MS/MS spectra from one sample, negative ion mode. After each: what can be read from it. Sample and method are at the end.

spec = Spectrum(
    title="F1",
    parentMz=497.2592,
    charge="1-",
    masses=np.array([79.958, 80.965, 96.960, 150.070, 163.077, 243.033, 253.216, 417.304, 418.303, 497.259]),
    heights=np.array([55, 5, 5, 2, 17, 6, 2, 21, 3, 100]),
    label=["", "HO3S-", "HO4S-", "", "C10H11O2-", "C10H11O5S-", "C16H29O2-", "", "", "C26H41O7S- (precursor)"]
)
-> C26H41O7S-; most likely C26H42O7S as [M-H]-. No structure assigned. RT 860 s. CE 30.
Possible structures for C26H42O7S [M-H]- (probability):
- Cc1c(C)c2c(c(C)c1OS(=O)(=O)O)CCC(C)(CCCC(C)CCCC(C)CCC(=O)O)O2 (in silico) (0.21)
- none of these (0.79)

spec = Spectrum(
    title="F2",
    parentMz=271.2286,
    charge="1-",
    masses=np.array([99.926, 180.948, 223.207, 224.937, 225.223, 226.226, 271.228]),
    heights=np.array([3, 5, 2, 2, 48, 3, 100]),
    label=["", "", "C15H27O-", "", "C15H29O-", "", "C16H31O3- (precursor)"]
)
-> Composition C16H31O3-; not identified further. Likely class: Fatty Acyls. RT 865 s. CE 30.

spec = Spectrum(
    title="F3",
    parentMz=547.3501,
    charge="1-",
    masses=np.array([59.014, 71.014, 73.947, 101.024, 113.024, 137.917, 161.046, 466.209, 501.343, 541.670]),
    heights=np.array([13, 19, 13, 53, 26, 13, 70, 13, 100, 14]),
    label=["C2H3O2-", "C3H3O2-", "", "C4H5O3-", "C5H5O3-", "", "C6H9O5-", "", "C27H49O8-", ""]
)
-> Composition C28H51O10-; not identified further. RT 865 s. CE 30.

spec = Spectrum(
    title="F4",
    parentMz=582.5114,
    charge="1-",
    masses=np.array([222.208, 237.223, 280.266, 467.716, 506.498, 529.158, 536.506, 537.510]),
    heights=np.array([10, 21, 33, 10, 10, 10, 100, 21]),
    label=["", "C16H29O-", "", "", "", "", "C34H66NO3-", ""]
)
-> Composition C35H68NO5-; not identified further. Likely class: Sphingolipids. RT 870 s. CE 30.

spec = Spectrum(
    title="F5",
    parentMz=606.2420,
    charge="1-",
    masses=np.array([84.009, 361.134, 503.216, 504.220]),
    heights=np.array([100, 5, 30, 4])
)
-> Not annotated. RT 893 s. CE 30.

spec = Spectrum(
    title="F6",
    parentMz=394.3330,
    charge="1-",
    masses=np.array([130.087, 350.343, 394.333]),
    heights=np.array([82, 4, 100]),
    label=["C6H12NO2-", "C23H44NO-", "C24H44NO3- (precursor)"]
)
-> C24H44NO3-; most likely C24H45NO3 as [M-H]-. No structure assigned. Likely class: Carboxylic acids and derivatives. RT 913 s. CE 30.

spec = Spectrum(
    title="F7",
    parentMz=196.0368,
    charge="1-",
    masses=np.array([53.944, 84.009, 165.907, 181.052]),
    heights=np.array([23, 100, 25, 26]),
    label=["", "C3H2NO2-", "", ""]
)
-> Composition C7H6N3O4-; not identified further. RT 918 s. CE 30.
Possible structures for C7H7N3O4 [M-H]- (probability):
- 4-amino-2,6-dinitrotoluene, Cc1c([N+](=O)[O-])cc(N)cc1[N+](=O)[O-] (0.28)
- nihydrazone, CC(=O)NN=Cc1ccc([N+](=O)[O-])o1 (0.05)
- none of these (0.67)

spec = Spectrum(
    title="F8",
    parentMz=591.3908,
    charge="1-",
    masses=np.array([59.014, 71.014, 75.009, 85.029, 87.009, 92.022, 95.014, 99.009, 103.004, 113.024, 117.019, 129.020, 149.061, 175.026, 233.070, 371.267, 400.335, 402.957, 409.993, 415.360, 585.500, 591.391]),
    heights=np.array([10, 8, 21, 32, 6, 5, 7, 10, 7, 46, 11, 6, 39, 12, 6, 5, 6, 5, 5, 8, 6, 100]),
    label=["C2H3O2-", "C3H3O2-", "C2H3O3-", "C4H5O2-", "C3H3O3-", "", "C5H3O2-", "C4H3O3-", "C3H3O4-", "C5H5O3-", "C4H5O4-", "C5H5O4-", "C9H9O2-", "C6H7O6-", "", "", "C27H44O2-•", "", "", "", "", "C34H55O8- (precursor)"]
)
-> C34H55O8-; most likely C34H56O8 as [M-H]-. No structure assigned. Likely class: Prenol lipids. RT 967 s. CE 30.
Possible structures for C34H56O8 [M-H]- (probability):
- Cc1c(OC2OC(C(=O)O)C(O)C(O)C2O)cc2c(c1C)OC(C)(CCCC(C)CCCC(C)CCCC(C)C)CC2 (in silico) (0.15)
- none of these (0.85)

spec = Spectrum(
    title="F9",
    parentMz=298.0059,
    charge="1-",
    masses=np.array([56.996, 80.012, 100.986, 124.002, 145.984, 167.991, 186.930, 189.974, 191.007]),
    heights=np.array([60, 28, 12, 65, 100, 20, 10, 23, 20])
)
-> Unknown. RT 1055 s. CE 30.

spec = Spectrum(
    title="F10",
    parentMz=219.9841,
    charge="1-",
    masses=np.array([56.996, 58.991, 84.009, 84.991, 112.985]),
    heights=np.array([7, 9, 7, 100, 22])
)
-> No confident match or formula. RT 1080 s. CE 30.

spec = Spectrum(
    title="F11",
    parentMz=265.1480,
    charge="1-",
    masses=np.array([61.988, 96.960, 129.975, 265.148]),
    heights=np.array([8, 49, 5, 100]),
    label=["", "HO4S-", "", "C12H25O4S- (precursor)"]
)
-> Composition C12H25O4S-; not identified further. Likely class: Organic sulfuric acids and derivatives. RT 1081 s. CE 30.

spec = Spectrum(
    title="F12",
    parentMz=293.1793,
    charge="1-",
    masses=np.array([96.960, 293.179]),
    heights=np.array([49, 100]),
    label=["HO4S-", "C14H29O4S- (precursor)"]
)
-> C14H29O4S-; most likely C14H30O4S as [M-H]-. No structure assigned. Likely class: Organic sulfuric acids and derivatives. RT 1082 s. CE 30.
Possible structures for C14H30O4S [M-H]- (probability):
- Myristyl sulfate, CCCCCCCCCCCCCCOS(=O)(=O)O (0.30)
- sodium-tetradecyl-sulfate, CCCCC(CC)CCC(CC(C)C)OS(=O)(=O)O (0.14)
- none of these (0.56)

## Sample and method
Mass spectrometer: Thermo Scientific Q Exactive Plus
